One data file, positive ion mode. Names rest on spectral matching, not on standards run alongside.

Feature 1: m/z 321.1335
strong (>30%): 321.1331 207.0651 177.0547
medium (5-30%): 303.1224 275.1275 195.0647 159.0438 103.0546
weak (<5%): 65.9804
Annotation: Level 2: mycophenolic acid | C17H20O6 | [M+H]+ | O=C1OCc2c(C)c(OC)c(CC=C(C)CCC(=O)O)c(O)c21 No standard was run, so an isomer is possible. (Organoheterocyclic compounds / Isocoumarans). tR 3.4 min.
Fragment ions: 321.1331 = C17H21O6+ (precursor); 303.1224 = C17H19O5+ loss of H2O; 275.1275 = C16H19O4+ loss of CH2O2; 207.0651 = C11H11O4+; 195.0647 = C10H11O4+; 177.0547 = C10H9O3+; 159.0438 = C10H7O2+; 103.0546 = C8H7+

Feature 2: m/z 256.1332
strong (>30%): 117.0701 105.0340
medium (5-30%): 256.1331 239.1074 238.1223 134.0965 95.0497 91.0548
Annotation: Putatively N-Benzoyl-L-phenylalaninol (C16H17NO2, [M+H]+): O=C(NC(CO)Cc1ccccc1)c1ccccc1. (Benzenoids > Benzene and substituted derivatives). tR 3.1 min.
Fragment ions: 256.1331 = C16H18NO2+ (precursor); 239.1074 = C16H15O2+ loss of NH3; 238.1223 = C16H16NO+ loss of H2O; 134.0965 = C9H12N+; 117.0701 = C9H9+; 105.0340 = C7H5O+ benzoyl; 95.0497 = C6H7O+; 91.0548 = C7H7+ benzyl/tropylium

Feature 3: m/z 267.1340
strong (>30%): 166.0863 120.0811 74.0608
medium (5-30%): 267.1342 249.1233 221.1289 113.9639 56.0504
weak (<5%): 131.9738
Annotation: [M+H]+ of H-Thr-Phe-OH (C13H18N2O4); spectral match. CC(O)C(N)C(=O)NC(Cc1ccccc1)C(=O)O No standard was run, so an isomer is possible. (Organic acids and derivatives > Carboxylic acids and derivatives). tR 1.1 min.
Fragment ions: 267.1342 = C13H19N2O4+ (precursor); 249.1233 = C13H17N2O3+ loss of H2O; 221.1289 = C12H17N2O2+ loss of CH2O2; 166.0863 = C9H12NO2+; 120.0811 = C8H10N+ phenylalanine immonium; 74.0608 = C3H8NO+; 56.0504 = C3H6N+

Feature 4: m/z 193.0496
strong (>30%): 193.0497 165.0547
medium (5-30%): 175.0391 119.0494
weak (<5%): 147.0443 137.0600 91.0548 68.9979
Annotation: Level 3: C10H8O4 | [M+H]+ | 1H-2-benzopyran-1-one, 6,8-dihydroxy-3-methyl- or isomer | c1c(O)cc(O)c2c(=O)oc(C)cc12. Class: Phenylpropanoids and polyketides / Isocoumarins and derivatives. tR 2.7 min.
Fragment ions: 193.0497 = C10H9O4+ (precursor); 175.0391 = C10H7O3+ loss of H2O; 165.0547 = C9H9O3+ loss of CO; 147.0443 = C9H7O2+ loss of CH2O2; 137.0600 = C8H9O2+ loss of C2O2; 119.0494 = C8H7O+ loss of C2H2O3

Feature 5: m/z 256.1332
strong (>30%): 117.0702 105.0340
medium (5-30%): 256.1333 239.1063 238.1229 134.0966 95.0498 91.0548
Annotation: C16H17NO2, seen as [M+H]+. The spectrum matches N-Benzoyl-L-phenylalaninol, O=C(NC(CO)Cc1ccccc1)c1ccccc1 (MSI level 2). Belongs to Benzenoids > Benzene and substituted derivatives. tR 2.9 min.
Fragment ions: 256.1333 = C16H18NO2+ (precursor); 239.1063 = C16H15O2+ loss of NH3; 238.1229 = C16H16NO+ loss of H2O; 134.0966 = C9H12N+; 117.0702 = C9H9+; 105.0340 = C7H5O+ benzoyl; 95.0498 = C6H7O+; 91.0548 = C7H7+ benzyl/tropylium

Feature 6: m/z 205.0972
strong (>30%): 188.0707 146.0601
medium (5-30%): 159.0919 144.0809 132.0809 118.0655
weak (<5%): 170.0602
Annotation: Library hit: Tryptophan; C11H12N2O2; [M+H]+; NC(Cc1c[nH]c2ccccc12)C(=O)O. Alternative with the same formula: O=C(O)CNCc1c[nH]c2ccccc12. Class: Indoles and derivatives. tR 1.1 min.
Fragment ions: 188.0707 = C11H10NO2+ loss of NH3; 170.0602 = C11H8NO+ loss of H2O + NH3; 159.0919 = C10H11N2+ loss of CH2O2; 146.0601 = C9H8NO+ loss of C2H5NO; 144.0809 = C10H10N+ loss of CH3NO2; 132.0809 = C9H10N+ loss of C2H3NO2; 118.0655 = C8H8N+ loss of C3H5NO2

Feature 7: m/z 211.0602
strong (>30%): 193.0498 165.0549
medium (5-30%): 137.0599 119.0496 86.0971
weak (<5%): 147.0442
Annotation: C10H10O5, [M+H]+: Asperochrin F or an isomer (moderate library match). CC1OC(=O)c2c(ccc(O)c2O)C1O. Compound class: Benzopyrans. tR 2.0 min.
Fragment ions: 193.0498 = C10H9O4+ loss of H2O; 165.0549 = C9H9O3+ loss of CH2O2; 147.0442 = C9H7O2+ loss of CH2O2 + H2O; 137.0599 = C8H9O2+ loss of C2H2O3; 119.0496 = C8H7O+ loss of C2H4O4

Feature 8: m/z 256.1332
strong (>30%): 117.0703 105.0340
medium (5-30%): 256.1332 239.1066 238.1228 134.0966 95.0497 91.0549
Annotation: [M+H]+, C16H17NO2, O=C(NC(CO)Cc1ccccc1)c1ccccc1, N-Benzoyl-L-phenylalaninol [level 2] No standard was run, so an isomer is possible. Belongs to Benzenoids > Benzene and substituted derivatives. tR 3.0 min.
Fragment ions: 256.1332 = C16H18NO2+ (precursor); 239.1066 = C16H15O2+ loss of NH3; 238.1228 = C16H16NO+ loss of H2O; 134.0966 = C9H12N+; 117.0703 = C9H9+; 105.0340 = C7H5O+ benzoyl; 95.0497 = C6H7O+; 91.0549 = C7H7+ benzyl/tropylium

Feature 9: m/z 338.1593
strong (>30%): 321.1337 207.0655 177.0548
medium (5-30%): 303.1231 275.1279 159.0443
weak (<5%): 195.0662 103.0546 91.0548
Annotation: [M+NH4]+ of mycophenolic acid (C17H20O6); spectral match. O=C(O)CCC(C)=CCc1c(O)c2c(c(C)c1OC)COC2=O Regioisomers cannot be ruled out by MS2. (Organoheterocyclic compounds / Isocoumarans). tR 3.4 min.
Fragment ions: 321.1337 = C17H21O6+ loss of NH3; 303.1231 = C17H19O5+ loss of H2O + NH3; 275.1279 = C16H19O4+ loss of CH5NO2; 207.0655 = C11H11O4+; 195.0662 = C10H11O4+; 177.0548 = C10H9O3+; 159.0443 = C10H7O2+; 103.0546 = C8H7+; 91.0548 = C7H7+ benzyl/tropylium

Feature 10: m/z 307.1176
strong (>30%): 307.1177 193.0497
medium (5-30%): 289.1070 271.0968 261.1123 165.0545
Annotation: [M+H]+, C16H18O6, CC(=CCc1c(O)c(C)c2c(c1O)C(=O)OC2)CCC(=O)O, 6-O-Desmethyl-mycophenolic acid [level 2]. tR 2.9 min.
Fragment ions: 307.1177 = C16H19O6+ (precursor); 289.1070 = C16H17O5+ loss of H2O; 271.0968 = C16H15O4+ loss of 2 H2O; 261.1123 = C15H17O4+ loss of CH2O2; 193.0497 = C10H9O4+; 165.0545 = C9H9O3+

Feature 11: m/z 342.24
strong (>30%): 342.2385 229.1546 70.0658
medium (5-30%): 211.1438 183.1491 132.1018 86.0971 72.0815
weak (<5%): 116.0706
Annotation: Neutral formula C17H31N3O4 ([M+H]+); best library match diprotin A, SMILES CCC(C)C(N)C(=O)N1CCCC1C(=O)NC(C(=O)O)C(C)CC. No standard was run, so an isomer is possible. Class: Organic acids and derivatives / Carboxylic acids and derivatives. tR 2.2 min.
Fragment ions: 342.2385 = C17H32N3O4+ (precursor); 229.1546 = C11H21N2O3+; 211.1438 = C11H19N2O2+; 183.1491 = C10H19N2O+; 132.1018 = C6H14NO2+; 116.0706 = C5H10NO2+; 86.0971 = C5H12N+; 72.0815 = C4H10N+; 70.0658 = C4H8N+

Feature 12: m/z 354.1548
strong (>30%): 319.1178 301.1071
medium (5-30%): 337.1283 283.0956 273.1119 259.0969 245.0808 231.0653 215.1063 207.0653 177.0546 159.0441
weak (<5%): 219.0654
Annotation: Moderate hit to 3-hydroxy-6-(4-hydroxy-6-methoxy-7-methyl-3-oxo-1H-2-benzofuran-5-yl)-4-methylhex-4-enoic acid, COc1c(C)c2c(c(O)c1CC=C(C)C(O)CC(=O)O)C(=O)OC2; C17H20O7 as [M+NH4]+. The formula is firmer than the structure. Belongs to Organoheterocyclic compounds / Isocoumarans. tR 2.8 min.
Fragment ions: 319.1178 = C17H19O6+ loss of H2O + NH3; 301.1071 = C17H17O5+ loss of 2 H2O + NH3; 273.1119 = C16H17O4+ loss of CH7NO3; 259.0969 = C15H15O4+ loss of C2H9NO3; 219.0654 = C12H11O4+; 207.0653 = C11H11O4+

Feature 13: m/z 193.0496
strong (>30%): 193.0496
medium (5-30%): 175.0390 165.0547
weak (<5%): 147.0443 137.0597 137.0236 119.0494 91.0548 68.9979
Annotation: [M+H]+ of C10H8O4. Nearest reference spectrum 1H-2-benzopyran-1-one, 6,8-dihydroxy-3-methyl-, Cc1cc2cc(O)cc(O)c2c(=O)o1; the fit is partial, so an isomer is as likely. Class: Phenylpropanoids and polyketides > Isocoumarins and derivatives. tR 2.7 min.
Fragment ions: 193.0496 = C10H9O4+ (precursor); 175.0390 = C10H7O3+ loss of H2O; 165.0547 = C9H9O3+ loss of CO; 147.0443 = C9H7O2+ loss of CH2O2; 137.0597 = C8H9O2+ loss of C2O2; 137.0236 = C7H5O3+ loss of C3H4O; 119.0494 = C8H7O+ loss of C2H2O3

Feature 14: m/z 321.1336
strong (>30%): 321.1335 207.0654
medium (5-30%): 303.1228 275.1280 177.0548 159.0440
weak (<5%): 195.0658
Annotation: [M+H]+, C17H20O6, COc1c(C)c2c(c(O)c1CC=C(C)CCC(=O)O)C(=O)OC2, mycophenolic acid [level 2]. Belongs to Isocoumarans. Co-elutes with scan 9, which gives this ion as a fragment: possibly formed in the source. tR 3.4 min.
Fragment ions: 321.1335 = C17H21O6+ (precursor); 303.1228 = C17H19O5+ loss of H2O; 275.1280 = C16H19O4+ loss of CH2O2; 207.0654 = C11H11O4+; 195.0658 = C10H11O4+; 177.0548 = C10H9O3+; 159.0440 = C10H7O2+

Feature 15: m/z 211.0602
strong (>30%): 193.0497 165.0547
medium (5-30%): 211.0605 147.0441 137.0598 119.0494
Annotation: C10H10O5, [M+H]+: Asperochrin F or an isomer (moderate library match). CC1OC(=O)c2c(ccc(O)c2O)C1O The isomer 4,6,8-trihydroxy-3-methyl-3,4-dihydroisochromen-1-one (CC1OC(=O)c2c(O)cc(O)cc2C1O) fits about as well. (Organoheterocyclic compounds / Benzopyrans). tR 1.2 min.
Fragment ions: 211.0605 = C10H11O5+ (precursor); 193.0497 = C10H9O4+ loss of H2O; 165.0547 = C9H9O3+ loss of CH2O2; 147.0441 = C9H7O2+ loss of CH2O2 + H2O; 137.0598 = C8H9O2+ loss of C2H2O3; 119.0494 = C8H7O+ loss of C2H4O4

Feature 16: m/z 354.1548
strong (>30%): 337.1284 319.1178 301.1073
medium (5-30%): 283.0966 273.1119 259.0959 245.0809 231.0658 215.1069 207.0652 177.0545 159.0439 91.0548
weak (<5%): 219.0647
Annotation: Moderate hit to 3-hydroxy-6-(4-hydroxy-6-methoxy-7-methyl-3-oxo-1H-2-benzofuran-5-yl)-4-methylhex-4-enoic acid, COc1c(C)c2c(c(O)c1CC=C(C)C(O)CC(=O)O)C(=O)OC2; C17H20O7 as [M+NH4]+. The formula is firmer than the structure. Belongs to Organoheterocyclic compounds > Isocoumarans. tR 2.8 min.
Fragment ions: 319.1178 = C17H19O6+ loss of H2O + NH3; 301.1073 = C17H17O5+ loss of 2 H2O + NH3; 283.0966 = C17H15O4+ loss of H9NO3; 273.1119 = C16H17O4+ loss of CH7NO3; 219.0647 = C12H11O4+; 207.0652 = C11H11O4+

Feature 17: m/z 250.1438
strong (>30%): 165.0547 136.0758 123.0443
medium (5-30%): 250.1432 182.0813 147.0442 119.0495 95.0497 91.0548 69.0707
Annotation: Level 3: C14H19NO3 | [M+H]+ | O=C(O)C(Cc1ccc(O)cc1)NC1CCCC1 or isomer. tR 2.5 min.
Fragment ions: 250.1432 = C14H20NO3+ (precursor); 182.0813 = C9H12NO3+ loss of C5H8; 165.0547 = C9H9O3+ loss of C5H11N; 147.0442 = C9H7O2+; 136.0758 = C8H10NO+; 123.0443 = C7H7O2+; 119.0495 = C8H7O+; 91.0548 = C7H7+; 69.0707 = C5H9+

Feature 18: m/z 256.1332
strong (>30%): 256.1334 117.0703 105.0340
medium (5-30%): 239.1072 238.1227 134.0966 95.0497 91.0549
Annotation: Putatively N-Benzoyl-L-phenylalaninol (C16H17NO2, [M+H]+): O=C(NC(CO)Cc1ccccc1)c1ccccc1. (Benzene and substituted derivatives). tR 2.9 min.
Fragment ions: 256.1334 = C16H18NO2+ (precursor); 239.1072 = C16H15O2+ loss of NH3; 238.1227 = C16H16NO+ loss of H2O; 134.0966 = C9H12N+; 117.0703 = C9H9+; 105.0340 = C7H5O+ benzoyl; 95.0497 = C6H7O+; 91.0549 = C7H7+ benzyl/tropylium

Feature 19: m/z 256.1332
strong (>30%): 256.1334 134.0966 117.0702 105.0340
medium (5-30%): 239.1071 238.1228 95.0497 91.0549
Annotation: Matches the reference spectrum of N-Benzoyl-L-phenylalaninol. Formula C16H17NO2, ion [M+H]+, structure O=C(NC(CO)Cc1ccccc1)c1ccccc1. A positional isomer or stereoisomer could give the same spectrum. Class: Benzene and substituted derivatives. tR 3.0 min.
Fragment ions: 256.1334 = C16H18NO2+ (precursor); 239.1071 = C16H15O2+ loss of NH3; 238.1228 = C16H16NO+ loss of H2O; 134.0966 = C9H12N+; 117.0702 = C9H9+; 105.0340 = C7H5O+ benzoyl; 95.0497 = C6H7O+; 91.0549 = C7H7+ benzyl/tropylium

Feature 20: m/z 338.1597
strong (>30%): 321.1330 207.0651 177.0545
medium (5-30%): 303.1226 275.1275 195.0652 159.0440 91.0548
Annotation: [M+NH4]+, C17H20O6, COc1c(C)c2c(c(O)c1CC=C(C)CCC(=O)O)C(=O)OC2, mycophenolic acid [level 2]. Belongs to Isocoumarans. tR 3.4 min.
Fragment ions: 321.1330 = C17H21O6+ loss of NH3; 303.1226 = C17H19O5+ loss of H2O + NH3; 275.1275 = C16H19O4+ loss of CH5NO2; 207.0651 = C11H11O4+; 195.0652 = C10H11O4+; 177.0545 = C10H9O3+; 159.0440 = C10H7O2+; 91.0548 = C7H7+ benzyl/tropylium

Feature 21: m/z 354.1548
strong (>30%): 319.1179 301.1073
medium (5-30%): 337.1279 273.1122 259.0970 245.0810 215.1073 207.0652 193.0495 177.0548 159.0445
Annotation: [M+NH4]+ of C17H20O7. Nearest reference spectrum 3-hydroxy-6-(4-hydroxy-6-methoxy-7-methyl-3-oxo-1H-2-benzofuran-5-yl)-4-methylhex-4-enoic acid, COc1c(C)c2c(c(O)c1CC=C(C)C(O)CC(=O)O)C(=O)OC2; the fit is partial, so an isomer is as likely. Compound class: Organoheterocyclic compounds / Isocoumarans. tR 2.9 min.
Fragment ions: 319.1179 = C17H19O6+ loss of H2O + NH3; 301.1073 = C17H17O5+ loss of 2 H2O + NH3; 273.1122 = C16H17O4+ loss of CH7NO3; 259.0970 = C15H15O4+ loss of C2H9NO3; 207.0652 = C11H11O4+

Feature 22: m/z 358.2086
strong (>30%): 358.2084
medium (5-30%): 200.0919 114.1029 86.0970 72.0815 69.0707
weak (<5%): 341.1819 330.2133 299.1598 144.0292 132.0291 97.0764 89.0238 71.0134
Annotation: Neutral formula C15H27N5O5 ([M+H]+); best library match 3-[[(2S)-1-(4-carbamimidamidobutylamino)-4-methyl-1-oxopentan-2-yl]carbamoyl]oxirane-2-carboxylic acid, SMILES C(=O)(O)C1OC1C(=O)NC(CC(C)C)C(=O)NCCCCN=C(N)N. Isomers are not excluded. Belongs to Organoheterocyclic compounds / Epoxides. tR 1.7 min.
Fragment ions: 358.2084 = C15H28N5O5+ (precursor); 341.1819 = C15H25N4O5+ loss of NH3; 330.2133 = C14H28N5O4+ loss of CO; 299.1598 = C12H21N5O4+•; 200.0919 = C9H14NO4+; 144.0292 = C5H6NO4+; 132.0291 = C4H6NO4+; 114.1029 = C5H12N3+; 97.0764 = C5H9N2+; 89.0238 = C3H5O3+; 86.0970 = C5H12N+; 72.0815 = C4H10N+; 71.0134 = C3H3O2+; 69.0707 = C5H9+

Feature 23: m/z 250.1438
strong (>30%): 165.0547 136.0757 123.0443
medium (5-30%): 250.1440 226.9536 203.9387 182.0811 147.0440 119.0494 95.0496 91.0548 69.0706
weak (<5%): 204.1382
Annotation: Level 3: C14H19NO3 | [M+H]+ | O=C(O)C(Cc1ccc(O)cc1)NC1CCCC1 or isomer. tR 2.6 min.
Fragment ions: 250.1440 = C14H20NO3+ (precursor); 204.1382 = C13H18NO+ loss of CH2O2; 182.0811 = C9H12NO3+ loss of C5H8; 165.0547 = C9H9O3+ loss of C5H11N; 147.0440 = C9H7O2+; 136.0757 = C8H10NO+; 123.0443 = C7H7O2+; 119.0494 = C8H7O+; 91.0548 = C7H7+; 69.0706 = C5H9+

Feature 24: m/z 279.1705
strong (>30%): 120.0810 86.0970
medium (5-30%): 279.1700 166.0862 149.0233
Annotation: Level 3: C15H22N2O3 | [M+H]+ | H-Leu-Phe-OH or isomer | CC(C)CC(N)C(=O)NC(Cc1ccccc1)C(=O)O. Class: Carboxylic acids and derivatives. tR 2.2 min.
Fragment ions: 279.1700 = C15H23N2O3+ (precursor); 166.0862 = C9H12NO2+; 149.0233 = C8H5O3+; 120.0810 = C8H10N+; 86.0970 = C5H12N+

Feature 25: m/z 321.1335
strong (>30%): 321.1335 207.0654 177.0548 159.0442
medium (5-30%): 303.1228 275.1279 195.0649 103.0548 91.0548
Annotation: [M+H]+, C17H20O6, C(CC(C)=CCc1c(O)c2c(c(C)c1OC)COC2=O)C(=O)O, mycophenolic acid [level 2]. Compound class: Isocoumarans. May be an in-source fragment of scan 20. tR 3.4 min.
Fragment ions: 321.1335 = C17H21O6+ (precursor); 303.1228 = C17H19O5+ loss of H2O; 275.1279 = C16H19O4+ loss of CH2O2; 207.0654 = C11H11O4+; 195.0649 = C10H11O4+; 177.0548 = C10H9O3+; 159.0442 = C10H7O2+; 103.0548 = C8H7+; 91.0548 = C7H7+ benzyl/tropylium

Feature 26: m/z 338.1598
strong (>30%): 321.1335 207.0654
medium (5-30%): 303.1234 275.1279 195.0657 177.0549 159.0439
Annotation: [M+NH4]+, C17H20O6, C(Cc1c(O)c2c(c(C)c1OC)COC2=O)=C(C)CCC(=O)O, mycophenolic acid [level 2]. Compound class: Organoheterocyclic compounds > Isocoumarans. tR 3.4 min.
Fragment ions: 321.1335 = C17H21O6+ loss of NH3; 303.1234 = C17H19O5+ loss of H2O + NH3; 275.1279 = C16H19O4+ loss of CH5NO2; 207.0654 = C11H11O4+; 195.0657 = C10H11O4+; 177.0549 = C10H9O3+; 159.0439 = C10H7O2+

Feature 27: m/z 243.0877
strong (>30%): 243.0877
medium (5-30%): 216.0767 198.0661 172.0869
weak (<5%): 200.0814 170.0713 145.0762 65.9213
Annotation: C12H10N4O2, seen as [M+H]+. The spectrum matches lumichrome, Cc1cc2nc3nc(O)nc(O)c3nc2cc1C (MSI level 2). Belongs to Organoheterocyclic compounds / Pteridines and derivatives. tR 2.4 min.
Fragment ions: 243.0877 = C12H11N4O2+ (precursor); 216.0767 = C11H10N3O2+ loss of HCN; 200.0814 = C11H10N3O+ loss of HNCO; 198.0661 = C11H8N3O+ loss of CH3NO; 172.0869 = C10H10N3+ loss of C2HNO2; 170.0713 = C10H8N3+ loss of C2H3NO2; 145.0762 = C9H9N2+ loss of C3H2N2O2

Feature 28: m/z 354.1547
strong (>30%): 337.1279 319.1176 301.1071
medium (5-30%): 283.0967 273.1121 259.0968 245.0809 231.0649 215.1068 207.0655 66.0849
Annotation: Formula C17H20O7, ion [M+NH4]+. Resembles 3-hydroxy-6-(4-hydroxy-6-methoxy-7-methyl-3-oxo-1H-2-benzofuran-5-yl)-4-methylhex-4-enoic acid (COc1c(C)c2c(c(O)c1CC=C(C)C(O)CC(=O)O)C(=O)OC2) but not peak for peak; possibly an isomer. Compound class: Organoheterocyclic compounds / Isocoumarans. tR 2.7 min.
Fragment ions: 319.1176 = C17H19O6+ loss of H2O + NH3; 301.1071 = C17H17O5+ loss of 2 H2O + NH3; 283.0967 = C17H15O4+ loss of H9NO3; 273.1121 = C16H17O4+ loss of CH7NO3; 259.0968 = C15H15O4+ loss of C2H9NO3; 207.0655 = C11H11O4+

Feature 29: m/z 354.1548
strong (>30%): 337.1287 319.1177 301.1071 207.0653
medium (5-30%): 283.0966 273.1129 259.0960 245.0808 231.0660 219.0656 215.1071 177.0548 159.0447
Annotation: [M+NH4]+ of C17H20O7. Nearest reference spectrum 3-hydroxy-6-(4-hydroxy-6-methoxy-7-methyl-3-oxo-1H-2-benzofuran-5-yl)-4-methylhex-4-enoic acid, COc1c(C)c2c(c(O)c1CC=C(C)C(O)CC(=O)O)C(=O)OC2; the fit is partial, so an isomer is as likely. Belongs to Organoheterocyclic compounds / Isocoumarans. tR 2.8 min.
Fragment ions: 319.1177 = C17H19O6+ loss of H2O + NH3; 301.1071 = C17H17O5+ loss of 2 H2O + NH3; 283.0966 = C17H15O4+ loss of H9NO3; 273.1129 = C16H17O4+ loss of CH7NO3; 219.0656 = C12H11O4+; 207.0653 = C11H11O4+

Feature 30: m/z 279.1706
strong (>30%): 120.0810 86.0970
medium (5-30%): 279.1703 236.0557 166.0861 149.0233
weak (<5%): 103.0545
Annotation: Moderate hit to H-Leu-Phe-OH, CC(C)CC(N)C(=O)NC(Cc1ccccc1)C(=O)O; C15H22N2O3 as [M+H]+. The formula is firmer than the structure. Ambiguous: H-Phe-Leu-OH (CC(C)CC(NC(=O)C(N)Cc1ccccc1)C(=O)O) fits too. Compound class: Organic acids and derivatives / Carboxylic acids and derivatives. tR 2.2 min.
Fragment ions: 279.1703 = C15H23N2O3+ (precursor); 166.0861 = C9H12NO2+; 120.0810 = C8H10N+; 103.0545 = C8H7+; 86.0970 = C5H12N+

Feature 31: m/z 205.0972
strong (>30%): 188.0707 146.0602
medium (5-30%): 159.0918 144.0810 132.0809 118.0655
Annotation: Putatively Tryptophan (C11H12N2O2, [M+H]+): O=C(O)C(N)Cc1c[nH]c2ccccc12 Alternative with the same formula: O=C(O)CNCc1c[nH]c2ccccc12. Belongs to Organoheterocyclic compounds / Indoles and derivatives. tR 1.1 min.
Fragment ions: 188.0707 = C11H10NO2+ loss of NH3; 159.0918 = C10H11N2+ loss of CH2O2; 146.0602 = C9H8NO+ loss of C2H5NO; 144.0810 = C10H10N+ loss of CH3NO2; 132.0809 = C9H10N+ loss of C2H3NO2; 118.0655 = C8H8N+ loss of C3H5NO2

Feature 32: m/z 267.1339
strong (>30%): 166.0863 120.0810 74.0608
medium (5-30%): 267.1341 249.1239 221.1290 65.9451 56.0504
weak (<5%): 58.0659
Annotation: [M+H]+, C13H18N2O4, CC(O)C(N)C(=O)NC(Cc1ccccc1)C(=O)O, H-Thr-Phe-OH [level 2] A positional isomer or stereoisomer could give the same spectrum. Class: Organic acids and derivatives > Carboxylic acids and derivatives. tR 1.2 min.
Fragment ions: 267.1341 = C13H19N2O4+ (precursor); 249.1239 = C13H17N2O3+ loss of H2O; 221.1290 = C12H17N2O2+ loss of CH2O2; 166.0863 = C9H12NO2+; 120.0810 = C8H10N+ phenylalanine immonium; 74.0608 = C3H8NO+; 58.0659 = C3H8N+; 56.0504 = C3H6N+

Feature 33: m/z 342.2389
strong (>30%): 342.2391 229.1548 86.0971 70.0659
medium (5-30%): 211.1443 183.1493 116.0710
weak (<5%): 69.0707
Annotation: Neutral formula C17H31N3O4 ([M+H]+); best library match diprotin A, SMILES CCC(C)C(N)C(=O)N1CCCC1C(=O)NC(C(=O)O)C(C)CC. Stereochemistry is not determined. (Organic acids and derivatives > Carboxylic acids and derivatives). tR 2.1 min.
Fragment ions: 342.2391 = C17H32N3O4+ (precursor); 229.1548 = C11H21N2O3+; 211.1443 = C11H19N2O2+; 183.1493 = C10H19N2O+; 116.0710 = C5H10NO2+; 86.0971 = C5H12N+; 70.0659 = C4H8N+; 69.0707 = C5H9+

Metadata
Sample origin: Penicillium brevicompactum
Instrument: Q Exactive Plus
Preparation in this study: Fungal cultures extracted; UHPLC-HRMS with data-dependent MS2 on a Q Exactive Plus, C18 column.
Method: UHPLC-HRMS ddMS2 C18 Q Exactive Plus
Data set: environmental fungi dataset 01
MassIVE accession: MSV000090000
